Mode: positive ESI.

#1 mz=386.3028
86.0964: 100 C5H12N+; 118.1227: 70 C6H16NO+; 128.1071: 19 C7H14NO+; 213.1970: 18 C12H25N2O+ (C8H15NO3 lost); 231.2079: 13; 83.0856: 7 C6H11+; 368.2934: 5; 100.1119: 4 C6H14N+
Assignment: Ion C20H40N3O4+, likely [M+H]+ of C20H39N3O4; structure open. Estimated probability 0.98. Retention time: 6.8 min.
Ranked candidates for C20H39N3O4 [M+H]+: 0.08 CCCCC(CO)NC(=O)C(CC(C)C)NC(=O)C(CC(C)C)NC(C)=O; 0.03 CC(=O)NC(CC(C)C)C(=O)NC(CC(C)C)C(=O)NC(CO)CC(C)C (in silico); 0.89 other

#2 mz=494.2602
69.0334: 100 C4H5O+; 155.0704: 23 C8H11O3+; 87.0439: 18 C4H7O2+; 259.1184: 14 C12H19O6+; 173.0811: 9 C8H13O4+; 105.0547: 5 C4H9O3+; 345.1555: 5 C16H25O8+ (C6H15NO3 lost); 191.0917: 5 C8H15O5+;
277.1291: 4 C12H21O7+; 241.1082: 4; 363.1652: 3
Assignment: Ion C22H40NO11+, likely [M+NH4]+ of C22H36O11; structure open. Estimated probability 0.91. Retention time: 6.9 min.
Ranked candidates for C22H36O11 [M+NH4]+: 0.22 CCOC(=O)CC(C)OC(=O)CC(C)OC(=O)CC(C)OC(=O)CC(C)OC(=O)CC(C)O (in silico); 0.78 other

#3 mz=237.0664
181.0761: 100 C12H9N2+ (C2O2 lost); 227.0818: 56; 154.0651: 27 C11H8N+ (C3HNO2 lost); 209.0711: 12 C13H9N2O+ (CO lost); 182.0602: 6 C12H8NO+ (C2HNO lost); 55.9344: 5; 57.0698: 3
Assignment: Ion formula C14H9N2O2+; adduct and structure open. Estimated probability 0.94. Retention time: 7.0 min.

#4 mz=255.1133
227.0816: 100 C13H11N2O2+ (C2H4 lost); 181.0761: 47 C12H9N2+ (C3H6O2 lost); 209.0709: 9 C13H9N2O+ (C2H6O lost); 154.0651: 5 C11H8N+ (C4H7NO2 lost); 182.0599: 3
Assignment: Ion C15H15N2O2+, likely [M+H]+ of C15H14N2O2; structure open. Estimated probability 0.89. Retention time: 7.0 min.

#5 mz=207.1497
207.1494: 100 C12H19N2O+ precursor; 165.1024: 60 C9H13N2O+ (C3H6 lost); 115.9641: 35; 96.0807: 34 C6H10N+ (C6H9NO lost); 164.0947: 29 C9H12N2O+•; 149.0711: 11 C8H9N2O+ (C4H10 lost); 116.9719: 8; 94.0287: 7 C5H4NO+ (C7H15N lost);
84.0807: 6 C5H10N+ (C7H9NO lost); 163.0868: 6 C9H11N2O+ (C3H8 lost); 151.0867: 6 C8H11N2O+ (C4H8 lost); 79.0542: 4 C6H7+ (C6H12N2O lost); 133.9745: 4; 94.0650: 4 C6H8N+ (C6H11NO lost); 86.0963: 4 C5H12N+ (C7H7NO lost); 137.1079: 3 C8H13N2+ (C4H6O lost);
137.0710: 3 C7H9N2O+ (C5H10 lost); 57.0699: 2; 150.0793: 2; 179.1550: 2; 84.9454: 2; 123.0916: 2
Assignment: Ion C12H19N2O+, likely [M+H]+ of C12H18N2O; structure open. Estimated probability 0.92. Retention time: 7.1 min.
Ranked candidates for C12H18N2O [M+H]+: 0.28 Monarubin A, C=C(CC)c1cnc(CC(C)C)c(=O)[nH]1; 0.72 other

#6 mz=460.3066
337.2535: 100 C24H33O+ (C3H9NO4 lost); 106.0497: 95 C3H8NO3+; 319.2433: 50 C24H31+ (C3H11NO5 lost); 442.2964: 44 C27H40NO4+ (H2O lost); 209.1330: 39 C16H17+; 227.1434: 35 C16H19O+; 188.0921: 24 C8H14NO4+ (*C(C)CCC(=O)NC(CO)C(=O)O); 213.1641: 22 C16H21+;
199.1490: 18 C15H19+; 159.1172: 14 C12H15+; 88.0391: 13 C3H6NO2+; 225.1636: 13 C17H21+; 241.1958: 10 C18H25+; 227.1794: 10 C17H23+; 211.1478: 9 C16H19+; 107.0857: 9 C8H11+;
335.2370: 9; 145.1011: 8 C11H13+; 229.1587: 8 C16H21O+; 157.1009: 7 C12H13+; 147.1172: 7 C11H15+; 187.1476: 7 C14H19+
Assignment: Level 2: Ser-CA | C27H45NO7 | [M+H-2H2O]+ | CC(CCC(=O)NC(CO)C(=O)O)C1CCC2C3C(O)CC4CC(O)CCC4(C)C3CC(O)C12C. Belongs to Steroids and steroid derivatives. Retention time: 7.1 min.

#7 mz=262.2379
214.2168: 100 C13H28NO+ (CH4O2 lost); 88.0756: 83 C4H10NO+ (C10H22O2 lost); 262.2379: 73 C14H32NO3+ precursor; 56.0495: 55 C3H6N+; 74.0600: 47 C3H8NO+ (C11H24O2 lost); 58.0651: 34 C3H8N+; 122.0811: 32 C4H12NO3+ (C10H20 lost); 57.0699: 30 C4H9+;
121.0842: 28; 120.0807: 27; 118.0862: 23 C5H12NO2+ (C9H20O lost); 86.0600: 21 C4H8NO+ (C10H24O2 lost); 68.0495: 11 C4H6N+ (C10H26O3 lost); 60.0444: 10 C2H6NO+; 114.0549: 5; 87.0633: 5;
71.0855: 5 C5H11+ (C9H21NO3 lost); 104.0706: 5 C4H10NO2+ (C10H22O lost); 244.2267: 4 C14H30NO2+ (H2O lost); 85.1012: 3; 69.0529: 3; 115.0582: 3
Assignment: Ion formula C14H32NO3+; adduct and structure open. Estimated probability 0.98. Retention time: 7.1 min.

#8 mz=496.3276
337.2525: 100 C24H33O+ (C3H13NO6 lost); 106.0495: 91 C3H8NO3+; 442.2954: 77 C27H40NO4+ (3 H2O lost); 319.2421: 41 C24H31+ (C3H15NO7 lost); 209.1324: 26 C16H17+; 188.0915: 25 C8H14NO4+ (*C(C)CCC(=O)NC(CO)C(=O)O); 227.1431: 21 C16H19O+; 213.1635: 18 C16H21+;
227.1794: 15 C17H23+; 199.1477: 13 C15H19+; 460.3047: 9 C27H42NO5+ (2 H2O lost); 225.1640: 9 C17H21+; 159.1167: 8 C12H15+; 241.1958: 8 C18H25+; 107.0851: 7 C8H11+; 211.1490: 6 C16H19+;
145.1011: 6 C11H13+; 241.1586: 5 C17H21O+; 309.2579: 5; 185.1320: 5 C14H17+; 93.0695: 5; 157.1009: 5 C12H13+
Assignment: [M+H]+, C27H45NO7, CC(CCC(=O)NC(CO)C(=O)O)C1CCC2C3C(O)CC4CC(O)CCC4(C)C3CC(O)C12C, Ser-CA [level 2]. (Steroids and steroid derivatives). Retention time: 7.1 min.

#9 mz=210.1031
210.1027: 100 C13H12N3+ precursor; 183.0917: 12 C12H11N2+ (HCN lost); 142.0650: 11 C10H8N+ (C3H4N2 lost); 169.0760: 10 C11H9N2+ (C2H3N lost); 115.0539: 6 C9H7+ (C4H5N3 lost); 143.0602: 5 C9H7N2+ (C4H5N lost); 117.0570: 5 C8H7N+•; 195.0791: 3 C12H9N3+•;
156.0807: 2 C11H10N+ (C2H2N2 lost); 111.0549: 2; 66.0335: 2 C4H4N+ (C9H8N2 lost); 56.0494: 2 C3H6N+ (C10H6N2 lost); 168.0680: 1 C11H8N2+•; 155.0606: 1 C10H7N2+ (C3H5N lost); 182.0838: 1; 160.0761: 1;
68.0493: 1 C4H6N+ (C9H6N2 lost); 91.0538: 1 C7H7+ (C6H5N3 lost); 129.0693: 1 C10H9+ (C3H3N3 lost); 55.9342: 1; 70.0648: 1; 55.0542: 1 C4H7+ (C9H5N3 lost)
Assignment: Ion formula C13H12N3+; adduct and structure open. Estimated probability 1.00. Retention time: 7.1 min.

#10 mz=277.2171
93.0698: 100 C7H9+ (C11H20O2 lost); 67.0542: 70 C5H7+; 79.0542: 66 C6H7+ (C12H22O2 lost); 81.0698: 63 C6H9+ (C12H20O2 lost); 107.0855: 52 C8H11+ (C10H18O2 lost); 95.0855: 41 C7H11+ (C11H18O2 lost); 91.0542: 34 C7H7+ (C11H22O2 lost); 121.1013: 32 C9H13+ (C9H16O2 lost);
135.1170: 30 C10H15+ (C8H14O2 lost); 105.0699: 25 C8H9+ (C10H20O2 lost); 119.0856: 24 C9H11+ (C9H18O2 lost); 109.1012: 23 C8H13+ (C10H16O2 lost); 277.2177: 21 C18H29O2+ precursor; 69.0698: 21 C5H9+; 133.1013: 19 C10H13+ (C8H16O2 lost); 149.1327: 18 C11H17+ (C7H12O2 lost);
71.0855: 16 C5H11+; 95.0491: 16 C6H7O+ (C12H22O lost); 147.1171: 15 C11H15+ (C7H14O2 lost); 83.0854: 14 C6H11+ (C12H18O2 lost); 163.1122: 11 C11H15O+ (C7H14O lost); 151.1120: 9 C10H15O+ (C8H14O lost)
Assignment: Ion formula C18H29O2+; adduct and structure open. Estimated probability 1.00. Retention time: 7.2 min.

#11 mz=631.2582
631.2606: 100 C27H44NaO15+ precursor; 355.1379: 98 C17H23O8+; 281.1012: 68 C14H17O6+; 441.1758: 64 C21H29O10+ (C6H15NaO5 lost); 269.1009: 55; 385.1501: 52 C18H25O9+; 299.1117: 42 C14H19O7+; 195.0631: 38 C8H12NaO4+;
527.2123: 32 C25H35O12+ (C2H9NaO3 lost); 213.0741: 24 C8H14NaO5+; 471.1852: 23; 183.0633: 14 C7H12NaO4+; 367.1382: 12 C18H23O8+; 89.0595: 6 C4H9O2+; 355.1875: 4 C20H28NaO4+; 173.9080: 4;
351.7601: 4
Assignment: Ion C27H44NaO15+, likely [M+Na]+ of C27H44O15; structure open. Likely class: Carboxylic acids and derivatives. Estimated probability 0.99. Retention time: 7.2 min.
Ranked candidates for C27H44O15 [M+Na]+: 0.16 CC(O)CC(=O)OC(C)CC(=O)OC(C)CC(=O)OC(C)CC(=O)OC(C)CC(=O)OC(C)CC(=O)OCC(O)CO (in silico); 0.04 CC(O)CC(=O)OC(C)CC(=O)OC(C)CC(=O)OCC(O)COC(=O)CC(C)OC(=O)CC(C)OC(=O)CC(C)O; 0.80 other

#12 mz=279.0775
205.0764: 100 C14H9N2+ (C2H2O3 lost); 251.0820: 69 C15H11N2O2+ (CO lost); 233.0717: 55 C15H9N2O+ (CH2O2 lost); 219.0576: 28; 279.0777: 22 C16H11N2O3+ precursor; 149.0233: 8 C8H5O3+ (C8H6N2 lost); 201.0467: 4; 93.0698: 4;
81.0700: 3; 79.0544: 2; 67.0542: 2; 233.0984: 2
Assignment: Ion C16H11N2O3+, likely [M+H]+ of C16H10N2O3; structure open. Estimated probability 0.95. Retention time: 7.2 min.
Ranked candidates for C16H10N2O3 [M+H]+: 0.24 1-(furan-3-yl)-9H-pyrido[3,4-b]indole-3-carboxylic acid, O=C(O)c1cc2c([nH]c3ccccc32)c(-c2ccoc2)n1; 0.23 Dehydroxymethylflazine, O=C(O)c1cc2c([nH]c3ccccc32)c(-c2ccco2)n1; 0.04 O=C(O)C(=O)c1c[nH]c2c1ccc1c3ccccc3[nH]c12; 0.03 11-oxo-5,10-dihydroindolo[3,2-b]quinoline-9-carboxylic acid, O=C(O)c1cccc2c1[nH]c1c(=O)c3ccccc3[nH]c12; 0.46 other

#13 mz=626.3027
143.0705: 100 C7H11O3+; 211.0973: 27 C11H15O4+; 87.0439: 16 C4H7O2+; 185.0810: 15 C9H13O4+; 229.1075: 13 C11H17O5+; 155.0700: 13 C8H11O3+; 225.1982: 10; 281.1503: 9;
226.2014: 7; 84.0805: 6; 401.1801: 6 C19H29O9+; 196.0407: 4
Assignment: Ion C27H48NO15+, likely [M+NH4]+ of C27H44O15; structure open. Estimated probability 0.93. Retention time: 7.2 min.

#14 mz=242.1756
57.0700: 100 C4H9+ (C9H15NO3 lost); 56.0497: 69 C3H6N+ (C10H18O3 lost); 116.0708: 39 C5H10NO2+ (C8H14O lost); 88.0395: 16; 242.1756: 14 C13H24NO3+ precursor; 109.1014: 9 C8H13+ (C5H11NO3 lost); 67.0544: 8 C5H7+ (C8H17NO3 lost); 182.1544: 7;
152.1437: 5; 85.0286: 3; 127.1120: 3 C8H15O+ (C5H9NO2 lost)
Assignment: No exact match. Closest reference: Leu-C8:0, CCCCCCCC(=O)NC(CC(C)C)C(=O)O ([M+H]+ 258.2064), shifted by -16.0313 (-CH4). So [M+H]+ of C13H23NO3. The scaffold is a hypothesis. Retention time: 7.2 min.

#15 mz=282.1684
282.1682: 100 C13H25NNaO4+ precursor; 134.0962: 14 C9H12N+ (C4H13NaO4 lost); 136.0614: 9 C4H10NO4+ (C9H15Na lost); 86.0962: 2 C5H12N+ (C8H13NaO4 lost); 211.1363: 2; 81.0697: 2 C6H9+; 235.9886: 1; 70.0652: 1 C4H8N+;
95.0854: 1 C7H11+ (C6H14NNaO4 lost); 83.0852: 1 C6H11+ (C7H14NNaO4 lost)
Assignment: Ion C13H25NNaO4+, likely [M+Na]+ of C13H25NO4; structure open. Likely class: Carboxylic acids and derivatives. This ion alone may not settle the call. Estimated probability 0.93. Retention time: 7.2 min.

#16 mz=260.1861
74.0598: 100 C3H8NO+ (C10H18O3 lost); 57.0697: 97 C4H9+; 134.0810: 66 C5H12NO3+ (C8H14O lost); 116.0704: 58 C5H10NO2+ (C8H16O2 lost); 56.0493: 58 C3H6N+; 88.0390: 42 C3H6NO2+ (C10H20O2 lost); 102.0547: 36 C4H8NO2+ (C9H18O2 lost); 84.0441: 11 C4H6NO+ (C9H20O3 lost);
242.1754: 8 C13H24NO3+ (H2O lost); 109.1009: 8 C8H13+ (C5H13NO4 lost); 67.0540: 6 C5H7+ (C8H19NO4 lost); 127.1115: 3 C8H15O+ (C5H11NO3 lost); 60.0442: 2
Assignment: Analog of Thr-C8:0 (CCCCCCCC(=O)NC(C(=O)O)C(C)O); mass difference +14.0157, +CH2. So [M+H]+ of C13H25NO4. Probably one more CH2 (methylated form or homolog); the site is not known. Treat the relationship as a lead only. Retention time: 7.2 min.

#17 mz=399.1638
213.0740: 100 C8H14NaO5+ (C9H14O4 lost); 209.0791: 98 C9H14NaO4+ (C8H14O5 lost); 295.1166: 95 C15H19O6+ (C2H9NaO3 lost); 399.1649: 60 C17H28NaO9+ precursor; 299.1119: 35 C14H19O7+ (C3H9NaO2 lost); 195.0632: 29 C8H12NaO4+; 129.0553: 6 C6H9O3+; 127.0369: 5 C4H8NaO3+;
71.0855: 5 C5H11+; 128.9131: 4; 116.9030: 4
Assignment: Ion C17H28NaO9+, likely [M+Na]+ of C17H28O9; structure open. Likely class: Carboxylic acids and derivatives. Estimated probability 0.99. Retention time: 7.2 min.
Ranked candidates for C17H28O9 [M+Na]+: 0.20 COC(=O)CC(C)OC(=O)CC(C)OC(=O)CC(C)OC(=O)CC(C)O (in silico); 0.80 other

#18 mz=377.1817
69.0334: 100 C4H5O+; 87.0440: 25 C4H7O2+; 101.0594: 10 C5H9O2+; 351.8070: 6; 174.9261: 5; 208.9307: 5
Assignment: Ion C17H29O9+, likely [M+H]+ of C17H28O9; structure open. Likely class: Carboxylic acids and derivatives. Estimated probability 0.93. Retention time: 7.2 min.
Ranked candidates for C17H28O9 [M+H]+: 0.15 COC(=O)CC(C)OC(=O)CC(C)OC(=O)CC(C)OC(=O)CC(C)O (in silico); 0.03 COC(C)CC(=O)OC(C)CC(=O)OC(C)CC(=O)OC(C)CC(=O)O (in silico); 0.82 other

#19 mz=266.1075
198.0446: 100 C6H8N5OS+ (C5H8 lost); 69.0697: 64 C5H9+ (C6H7N5OS lost); 210.0448: 36 C7H8N5OS+ (C4H8 lost); 150.0408: 7 C5H4N5O+ (C6H12S lost); 266.1082: 5 C11H16N5OS+ precursor; 198.0656: 4; 170.0493: 4; 125.0459: 3;
67.0541: 3; 182.0506: 3; 74.0055: 2; 156.0226: 2
Assignment: Ion C11H16N5OS+, likely [M+H]+ of C11H15N5OS; structure open. Likely class: Imidazopyrimidines. Estimated probability 0.96. Retention time: 7.3 min.
Ranked candidates for C11H15N5OS [M+H]+: 0.14 CSc1nc(NCC=C(C)C)c2[nH]c(=O)[nH]c2n1 (in silico); 0.86 other

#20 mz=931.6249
412.2845: 100 C26H38NO3+; 430.2951: 44 C26H40NO4+; 337.2523: 39 C24H33O+; 319.2420: 16 C24H31+; 448.3051: 13 C26H42NO5+; 466.3153: 8 C26H44NO6+; 209.1326: 6 C16H17+; 227.1432: 6 C16H19O+;
158.0813: 4 C7H12NO3+; 213.1639: 4 C16H21+; 227.1796: 3; 199.1482: 2; 241.1951: 2
Assignment: Ion formula C52H87N2O12+; adduct and structure open. Likely class: Steroids and steroid derivatives. Estimated probability 1.00. Retention time: 7.4 min.
Ranked candidates for C26H43NO6 [2M+H]+: 0.30 glycocholic acid, CC(CCC(=O)NCC(=O)O)C1CCC2C3C(O)CC4CC(O)CCC4(C)C3CC(O)C12C; 0.08 CC(CCC(=O)NCC(=O)O)C1CCC2C3(O)CCC4CC(O)CCC4(C)C3CC(O)C12C; 0.05 glycohyocholic acid, CC(CCC(=O)NCC(=O)O)C1CCC2C3C(O)C(O)C4CC(O)CCC4(C)C3CCC12C; 0.57 other

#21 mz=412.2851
337.2533: 100 C24H33O+ (C2H5NO2 lost); 319.2429: 63 C24H31+ (C2H7NO3 lost); 209.1330: 57 C16H17+; 412.2856: 47 C26H38NO3+ precursor; 76.0394: 43 C2H6NO2+; 227.1436: 41 C16H19O+ (C10H19NO2 lost); 158.0815: 37 C7H12NO3+; 213.1642: 34 C16H21+ (C10H17NO3 lost);
199.1485: 25 C15H19+; 227.1800: 24 C17H23+ (C9H15NO3 lost); 159.1171: 21 C12H15+; 211.1487: 21 C16H19+; 225.1643: 18 C17H21+ (C9H17NO3 lost); 107.0856: 16 C8H11+; 241.1956: 15 C18H25+ (C8H13NO3 lost); 145.1014: 14 C11H13+;
81.0700: 13 C6H9+; 185.1329: 13 C14H17+; 295.2430: 13 C22H31+ (C4H7NO3 lost); 119.0857: 12 C9H11+; 133.1014: 12 C10H13+; 157.1014: 12 C12H13+
Assignment: Ion formula C26H38NO3+; adduct and structure open. Likely class: Steroids and steroid derivatives. May be an in-source fragment. Estimated probability 0.99. Retention time: 7.5 min.

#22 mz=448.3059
337.2531: 100 C24H33O+ (C2H9NO4 lost); 412.2853: 81 C26H38NO3+ (2 H2O lost); 319.2428: 56 C24H31+ (C2H11NO5 lost); 209.1329: 42 C16H17+; 227.1435: 33 C16H19O+; 213.1642: 32 C16H21+; 76.0393: 31 C2H6NO2+; 158.0814: 30 C7H12NO3+;
199.1484: 22 C15H19+; 227.1799: 20 C17H23+; 159.1171: 15 C12H15+; 211.1487: 14 C16H19+; 241.1955: 12 C18H25+; 225.1643: 12 C17H21+; 223.1487: 9 C17H19+; 185.1328: 9 C14H17+;
107.0856: 9 C8H11+; 430.2959: 8 C26H40NO4+ (H2O lost); 95.0856: 8 C7H11+; 147.1171: 8 C11H15+; 229.1592: 8 C16H21O+; 295.2430: 8 C22H31+ (C4H11NO5 lost)
Assignment: Ion formula C26H42NO5+; adduct and structure open. Likely class: Steroids and steroid derivatives. Estimated probability 1.00. Retention time: 7.5 min.

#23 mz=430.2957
337.2533: 100 C24H33O+ (C2H7NO3 lost); 412.2856: 72 C26H38NO3+ (H2O lost); 319.2429: 64 C24H31+ (C2H9NO4 lost); 209.1329: 52 C16H17+; 227.1436: 43 C16H19O+; 158.0814: 41 C7H12NO3+; 76.0393: 38 C2H6NO2+; 213.1643: 34 C16H21+;
199.1485: 30 C15H19+; 227.1800: 22 C17H23+; 159.1171: 18 C12H15+; 211.1487: 17 C16H19+; 225.1644: 16 C17H21+; 241.1957: 15 C18H25+ (C8H15NO4 lost); 107.0856: 13 C8H11+; 185.1329: 12 C14H17+;
145.1014: 11 C11H13+; 95.0856: 11 C7H11+; 157.1014: 11 C12H13+; 147.1171: 10 C11H15+; 223.1488: 10 C17H19+; 81.0699: 10 C6H9+
Assignment: Ion formula C26H40NO4+; adduct and structure open. Likely class: Steroids and steroid derivatives. Estimated probability 1.00. Retention time: 7.5 min.

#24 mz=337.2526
209.1330: 100 C16H17+ (C8H16O lost); 227.1438: 41 C16H19O+ (C8H14 lost); 337.2538: 22 C24H33O+ precursor; 319.2434: 15 C24H31+ (H2O lost); 183.1172: 10 C14H15+ (C10H18O lost); 81.0697: 7 C6H9+; 199.1485: 6 C15H19+ (C9H14O lost); 85.0646: 6 C5H9O+;
171.1173: 6 C13H15+ (C11H18O lost); 237.1653: 6; 211.1490: 5 C16H19+ (C8H14O lost); 155.0859: 5 C12H11+ (C12H22O lost); 157.1016: 5 C12H13+ (C12H20O lost); 223.1495: 5; 225.1642: 5 C17H21+ (C7H12O lost); 143.0856: 5 C11H11+ (C13H22O lost);
95.0855: 5 C7H11+; 169.1014: 4 C13H13+ (C11H20O lost); 145.1013: 4 C11H13+ (C13H20O lost); 181.1009: 4 C14H13+ (C10H20O lost); 197.1333: 4; 107.0854: 4
Assignment: Tentative composition C24H33O+. May be an in-source fragment. Estimated probability 0.84. Retention time: 7.5 min.

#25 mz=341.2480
341.2491: 100 C23H33O2+ precursor; 171.1172: 85 C13H15+ (C10H18O2 lost); 159.1171: 77 C12H15+ (C11H18O2 lost); 213.1644: 70 C16H21+ (C7H12O2 lost); 119.0855: 62 C9H11+; 107.0855: 60 C8H11+; 105.0699: 51 C8H9+; 93.0698: 50 C7H9+;
199.1486: 50 C15H19+ (C8H14O2 lost); 147.1171: 49 C11H15+ (C12H18O2 lost); 133.1013: 49 C10H13+; 185.1329: 48 C14H17+ (C9H16O2 lost); 145.1014: 44 C11H13+ (C12H20O2 lost); 161.1326: 43 C12H17+ (C11H16O2 lost); 213.1279: 43 C15H17O+ (C8H16O lost); 281.2279: 41;
173.1329: 40 C13H17+ (C10H16O2 lost); 81.0698: 39 C6H9+; 95.0855: 38 C7H11+; 121.1013: 36 C9H13+; 79.0541: 33 C6H7+; 157.1014: 32 C12H13+ (C11H20O2 lost)
Assignment: Ion formula C23H33O2+; adduct and structure open. Likely class: Steroids and steroid derivatives. Estimated probability 1.00. Retention time: 7.6 min.

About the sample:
Organism: Burkholderia
MS platform: Orbitrap ID-X
Study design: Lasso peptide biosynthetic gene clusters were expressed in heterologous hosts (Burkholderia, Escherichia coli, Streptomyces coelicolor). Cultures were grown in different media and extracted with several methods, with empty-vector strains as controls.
Extract: methanol pellet extraction
Medium: 2S4G
Method: Orbitrap ID-X LC-MS/MS
Dataset: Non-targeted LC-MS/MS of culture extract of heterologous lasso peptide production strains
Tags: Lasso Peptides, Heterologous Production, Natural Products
